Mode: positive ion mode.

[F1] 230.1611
(230.1612,1000) C9H20N5O2+ precursor,
(113.0823,736) C4H9N4+ (C5H11NO2 lost),
(128.1073,181) C7H14NO+ (C2H6N4O lost),
(198.1354,152) C8H16N5O+ (CH4O lost),
(84.0809,132) C5H10N+ (C4H10N4O2 lost),
(86.0965,125) C5H12N+ (C4H8N4O2 lost),
(130.1091,108),
(212.0920,106),
(214.1076,92),
(86.0601,78) C4H8NO+ (C5H12N4O lost),
(70.0654,71) C4H8N+ (C5H12N4O2 lost),
(200.0490,61),
(100.0758,59) C5H10NO+ (C4H10N4O lost),
(129.1025,57) C6H13N2O+ (C3H7N3O lost),
(72.0810,56) C4H10N+ (C5H10N4O2 lost),
(60.0561,54),
(84.0446,51) C4H6NO+ (C5H14N4O lost),
(98.0601,50) C5H8NO+ (C4H12N4O lost)
Annotation?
Ion formula C9H20N5O2+; adduct and structure open. Estimated probability 0.93. Retention time: 0.5 min.

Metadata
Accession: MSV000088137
